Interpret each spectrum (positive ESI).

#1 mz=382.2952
57.0706 105 C4H9+
67.0086 50
74.0970 999
100.0688 52
135.9986 54
143.8250 57
264.8549 58
350.0647 64
Assignment: The ion is C22H40NO4+. Confidence 0.97. It comes off at 10.4 min.

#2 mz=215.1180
70.0657 17 C4H8N+
74.0969 26
83.0858 13 C6H11+
91.0545 29 C7H7+
97.1008 11
104.0497 28 C7H6N+
105.0700 15 C8H9+
129.0699 17 C10H9+ loss of C3H6N2O
131.0854 36 C10H11+ loss of C3H4N2O
132.0804 13 C9H10N+ loss of C4H5NO
143.0855 21 C11H11+ loss of C2H4N2O
145.1012 33 C11H13+ loss of C2H2N2O
155.0855 47 C12H11+ loss of CH4N2O
157.0887 102 C11H11N+•
170.0961 48 C12H12N+ loss of CH3NO
172.1125 109 C12H14N+ loss of HNCO
174.0909 18 C11H12NO+ loss of C2H3N
183.0685 46 C12H9NO+•
185.0716 22 C11H9N2O+ loss of C2H6
198.0917 93 C13H12NO+ loss of NH3
200.0946 133 C12H12N2O+•
215.1180 999 C13H15N2O+ precursor
Assignment: Best ion formula, uncertain: C13H15N2O+. Confidence 0.90. It comes off at 10.5 min.

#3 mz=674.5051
57.0342 69 C3H5O+
59.0498 999 C3H7O+
117.0912 270 C6H13O2+
175.1316 47
Assignment: PPG (11), CC(O)COC(C)COC(C)COC(C)COC(C)COC(C)COC(C)COC(C)COC(C)COC(C)COC(C)CO; C33H68O12, [M+NH4]+. No standard was run. Likely class: Organooxygen compounds. Confidence 0.93. It comes off at 10.5 min.
Structure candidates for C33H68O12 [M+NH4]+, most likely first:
- PPG (11), CC(O)COC(C)COC(C)COC(C)COC(C)COC(C)COC(C)COC(C)COC(C)COC(C)COC(C)CO: 0.93
- other: 0.07

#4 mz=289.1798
71.0498 210 C4H7O+
81.0706 118 C6H9+
90.9772 106
105.0700 115 C8H9+
109.0653 382 C7H9O+
119.0859 172 C9H11+
131.0857 112 C10H11+
135.0807 164 C9H11O+
145.1008 197 C11H13+
149.0959 159 C10H13O+
159.1167 141 C12H15+
169.1013 108 C13H13+
173.1324 554 C13H17+
183.1177 119 C14H15+
185.1329 235 C14H17+
187.1117 111 C13H15O+
198.0919 312
201.1640 154 C15H21+ loss of C3H4O3
225.1637 176 C17H21+ loss of CH2O2 + H2O
243.1744 999 C17H23O+ loss of CH2O2
271.1693 262 C18H23O2+ loss of H2O
289.1791 333 C18H25O3+ precursor
Assignment: The ion is C18H25O3+. Confidence 0.99. It comes off at 10.5 min.
Structure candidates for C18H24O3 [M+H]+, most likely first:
- CC1CCC2C3=C1C(=O)OC3C1(C)CC(=O)CC1CC2C: 0.06
- CC1C=C2C3C(CCC2(C)C)OC(=O)C32CCC(=O)C12C: 0.04
- other: 0.90

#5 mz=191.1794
55.0549 149 C4H7+
57.0705 104 C4H9+
67.0550 145 C5H7+
69.0705 201 C5H9+
79.0548 212 C6H7+
81.0705 248 C6H9+
83.0861 189 C6H11+
91.0545 43 C7H7+
93.0704 430 C7H9+ loss of C7H14
95.0859 468 C7H11+ loss of C7H12
97.1014 57 C7H13+ loss of C7H10
107.0858 547 C8H11+ loss of C6H12
109.1016 333 C8H13+ loss of C6H10
119.0856 63 C9H11+ loss of C5H12
121.1013 743 C9H13+ loss of C5H10
123.1170 85 C9H15+ loss of C5H8
133.1013 70 C10H13+ loss of C4H10
135.1169 999 C10H15+ loss of C4H8
149.1325 362 C11H17+ loss of C3H6
163.1479 49 C12H19+ loss of C2H4
173.0953 72
191.1794 939 C14H23+ precursor
Assignment: The ion is C14H23+. Confidence 1.00. It comes off at 10.7 min.

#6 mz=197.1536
55.0550 53 C4H7+
57.0706 707 C4H9+
67.0548 160 C5H7+
69.0704 114 C5H9+
71.0498 472 C4H7O+
81.0703 155 C6H9+
83.0861 52 C6H11+
85.0654 55 C5H9O+
95.0860 298 C7H11+
109.1016 173 C8H13+ loss of C4H8O2
127.1118 191 C8H15O+ loss of C4H6O
133.1013 40 C10H13+ loss of C2H8O2
169.1587 999 C11H21O+ loss of CO
179.1068 57
Assignment: The ion is C12H21O2+. Confidence 1.00. It comes off at 10.7 min.

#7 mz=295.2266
57.0708 138 C4H9+
67.0549 378 C5H7+
69.0705 999 C5H9+
71.0498 248 C4H7O+
79.0548 223 C6H7+
81.0704 504 C6H9+
83.0860 161 C6H11+
91.0545 183 C7H7+
93.0701 345 C7H9+
95.0859 517 C7H11+
97.0651 180 C6H9O+
105.0702 156 C8H9+
107.0858 255 C8H11+
109.1015 171 C8H13+
119.0855 176 C9H11+
121.1014 280 C9H13+
125.0960 227 C8H13O+
133.1006 184 C10H13+
135.1170 178 C10H15+
147.1168 347 C11H15+
151.1126 130 C10H15O+
277.2156 198
Assignment: The ion is C18H31O3+. Confidence 1.00. It comes off at 10.7 min.

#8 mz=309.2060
57.0342 149 C3H5O+
67.0547 80 C5H7+
81.0702 59 C6H9+
85.0652 223 C5H9O+
93.0703 60 C7H9+
95.0496 222 C6H7O+
95.0858 83 C7H11+
107.0857 52 C8H11+
109.0651 101 C7H9O+
113.0600 999 C6H9O2+
131.0854 51 C10H11+
135.0805 123 C9H11O+
135.1172 41 C10H15+
161.0964 42 C11H13O+
217.1590 47 C15H21O+ loss of C3H8O3
273.1847 50 C18H25O2+ loss of 2 H2O
291.1948 77
309.2041 51 C18H29O4+ precursor
Assignment: The ion is C18H29O4+. Confidence 0.97. It comes off at 10.8 min.

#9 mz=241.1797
55.0550 324 C4H7+
57.0343 142 C3H5O+
57.0706 529 C4H9+
67.0548 414 C5H7+
69.0340 322 C4H5O+
69.0705 999 C5H9+
71.0861 496 C5H11+
79.0548 537 C6H7+
81.0705 469 C6H9+
83.0497 492 C5H7O+
83.0860 299 C6H11+
85.1017 187 C6H13+
93.0704 503 C7H9+
95.0860 496 C7H11+
97.0288 249 C5H5O2+
97.0651 252 C6H9O+
107.0859 377 C8H11+
109.1017 157 C8H13+
121.1014 272 C9H13+
135.1169 429 C10H15+
195.1746 327 C13H23O+ loss of CH2O2
199.1691 713 C12H23O2+ loss of C2H2O
Assignment: The ion is C14H25O3+. Confidence 0.98. It comes off at 10.8 min.
Structure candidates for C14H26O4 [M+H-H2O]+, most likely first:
- CCCCCCCCCC(=O)CC(O)CC(=O)O (in silico): 0.10
- other: 0.90

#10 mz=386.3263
57.0706 114 C4H9+
74.0970 999 C4H12N+
90.9026 50
149.1975 48
218.0961 213
274.1481 40
278.2001 47
Assignment: The ion is C22H44NO4+. Confidence 0.99. It comes off at 10.9 min.

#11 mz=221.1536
69.0705 61 C5H9+
73.0473 56
83.0861 39 C6H11+
85.0289 57 C4H5O2+
91.0582 72
93.0703 49 C7H9+
95.0859 45 C7H11+
105.0704 42 C8H9+
107.0860 48 C8H11+
119.0857 92 C9H11+
121.1014 45 C9H13+
123.0807 45 C8H11O+ loss of C6H10O
133.1013 192 C10H13+ loss of C4H8O2
135.1169 39 C10H15+ loss of C4H6O2
145.1012 43 C11H13+ loss of C3H8O2
151.0754 164 C9H11O2+ loss of C5H10
161.1325 527 C12H17+ loss of C2H4O2
165.0909 45 C10H13O2+ loss of C4H8
175.1483 45 C13H19+ loss of CH2O2
179.1430 59 C12H19O+ loss of C2H2O
203.1433 44 C14H19O+ loss of H2O
221.1536 999 C14H21O2+ precursor
Assignment: The ion is C14H21O2+. Confidence 0.99. It comes off at 10.9 min.

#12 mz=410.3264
57.0705 145 C4H9+
67.0906 55
74.0970 999 C4H12N+
109.9595 63
223.8561 58
Assignment: The ion is C24H44NO4+. Confidence 0.99. It comes off at 11.1 min.

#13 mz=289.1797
81.0703 168 C6H9+
93.0703 151 C7H9+
95.0860 222 C7H11+
105.0701 242 C8H9+
107.0858 305 C8H11+
109.0651 313 C7H9O+
109.1016 152 C8H13+
119.0856 186 C9H11+
121.1012 362 C9H13+
123.0806 176 C8H11O+
135.0802 246 C9H11O+
137.0963 372 C9H13O+
143.0851 217 C11H11+
145.1011 222 C11H13+
159.1170 639 C12H15+
161.1329 246 C12H17+
169.1009 146 C13H13+
183.1163 149
185.1323 999 C14H17+
199.1479 236 C15H19+ loss of C3H6O3
225.1632 218
243.1742 362 C17H23O+ loss of CH2O2
Assignment: The ion is C18H25O3+. Confidence 1.00. It comes off at 11.1 min.
Structure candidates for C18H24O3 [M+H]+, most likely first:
- CC(=O)C=CC=C(C)C=CC1=C(C)CCCC1(C)C(=O)O (in silico): 0.10
- CC1C=C2C3C(CCC2(C)C)OC(=O)C32CCC(=O)C12C: 0.05
- other: 0.85

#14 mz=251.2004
57.0706 164 C4H9+
59.0497 209 C3H7O+
67.0549 691 C5H7+
69.0341 165 C4H5O+
69.0704 216 C5H9+
79.0547 130 C6H7+
81.0705 873 C6H9+
83.0860 159 C6H11+
87.0446 510 C4H7O2+
93.0704 162 C7H9+
95.0497 182 C6H7O+
95.0859 999 C7H11+
107.0858 166 C8H11+
109.0651 129 C7H9O+
109.1014 709 C8H13+
121.1017 146 C9H13+
123.1171 305 C9H15+
135.1170 170 C10H15+
137.1324 140 C10H17+
147.1171 136 C11H15+
165.1278 194 C11H17O+ loss of C5H10O
215.1432 123
Assignment: The ion is C16H27O2+. Likely class: Fatty Acyls. Confidence 1.00. It comes off at 11.1 min.

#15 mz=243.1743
81.0704 49 C6H9+
95.0858 105 C7H11+
105.0701 87 C8H9+
107.0857 94 C8H11+
119.0858 45 C9H11+
131.0859 42 C10H11+
133.1012 46 C10H13+
143.0855 158 C11H11+
145.1008 94 C11H13+ loss of C6H10O
157.1013 143 C12H13+ loss of C5H10O
159.1168 147 C12H15+ loss of C5H8O
169.1010 96 C13H13+ loss of C4H10O
183.1168 97 C14H15+ loss of C3H8O
185.1325 999 C14H17+ loss of C3H6O
187.1116 63 C13H15O+ loss of C4H8
199.1478 342 C15H19+ loss of C2H4O
201.1647 62 C15H21+ loss of C2H2O
210.1393 42
225.1644 111 C17H21+ loss of H2O
243.1738 360 C17H23O+ precursor
Assignment: The ion is C17H23O+. May be an in-source fragment. Confidence 0.99. It comes off at 11.1 min.

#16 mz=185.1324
55.0546 34 C4H7+
70.9423 28
79.0545 31 C6H7+
83.0861 24 C6H11+
93.0699 39 C7H9+ loss of C7H8
117.9802 51
129.0697 77 C10H9+ loss of C4H8
142.0777 36 C11H10+•
143.0855 221 C11H11+ loss of C3H6
156.0944 29 C12H12+•
157.1009 213 C12H13+ loss of C2H4
170.1093 98 C13H14+•
185.1325 999 C14H17+ precursor
Assignment: The ion is C14H17+. May be an in-source fragment. Confidence 1.00. It comes off at 11.1 min.

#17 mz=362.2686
57.0706 115 C4H9+
74.0970 999 C4H12N+
185.1332 97 C14H17+
218.8622 59
218.8880 69
243.1746 66 C17H23O+
Assignment: The ion is C22H36NO3+. Confidence 1.00. It comes off at 11.1 min.

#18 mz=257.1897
67.0548 115 C5H7+
69.0706 109 C5H9+
81.0704 272 C6H9+
95.0860 99 C7H11+
117.0701 305 C9H9+
129.0701 355 C10H9+
131.0855 573 C10H11+
141.0700 172 C11H9+
143.0852 159 C11H11+
145.1011 321 C11H13+
155.0858 141 C12H11+
157.1010 226 C12H13+
159.1169 419 C12H15+ loss of C6H10O
169.1012 262 C13H13+ loss of C5H12O
171.1168 465 C13H15+ loss of C5H10O
173.1325 840 C13H17+ loss of C5H8O
183.1165 343 C14H15+ loss of C4H10O
197.1324 298 C15H17+ loss of C3H8O
211.1481 97 C16H19+ loss of C2H6O
213.1636 197 C16H21+ loss of C2H4O
239.1793 485 C18H23+ loss of H2O
257.1898 999 C18H25O+ precursor
Assignment: The ion is C18H25O+. Confidence 1.00. It comes off at 11.2 min.

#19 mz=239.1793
57.0704 116 C4H9+
67.0546 105 C5H7+
81.0704 178 C6H9+
89.0603 40
95.0856 108 C7H11+
109.1015 78 C8H13+
117.0702 61 C9H9+
129.0702 162 C10H9+
131.0856 50 C10H11+
141.0699 361 C11H9+ loss of C7H14
143.0852 110 C11H11+ loss of C7H12
145.1001 68
155.0852 135 C12H11+ loss of C6H12
157.1008 195 C12H13+ loss of C6H10
159.1169 84 C12H15+ loss of C6H8
169.1010 364 C13H13+ loss of C5H10
171.1166 265 C13H15+ loss of C5H8
183.1171 533 C14H15+ loss of C4H8
197.1328 318 C15H17+ loss of C3H6
211.1481 108 C16H19+ loss of C2H4
235.1301 43
239.1793 999 C18H23+ precursor
Assignment: The ion is C18H23+. Confidence 0.98. It comes off at 11.2 min.

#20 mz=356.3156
57.0705 84 C4H9+
73.0475 61
74.0970 999 C4H12N+
79.0250 44
91.0578 117
119.0673 43
303.3285 130
Assignment: The ion is C21H42NO3+. Confidence 0.99. It comes off at 11.2 min.

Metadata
Organism: Oscillatoria acuminata PCC 6304
Instrument: Q Exactive HF
Preparation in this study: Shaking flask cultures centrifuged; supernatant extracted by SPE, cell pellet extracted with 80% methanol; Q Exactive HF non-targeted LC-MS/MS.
Extract: solid phase extraction
Setting: shaking flask culture
Material: culture supernatant
Project: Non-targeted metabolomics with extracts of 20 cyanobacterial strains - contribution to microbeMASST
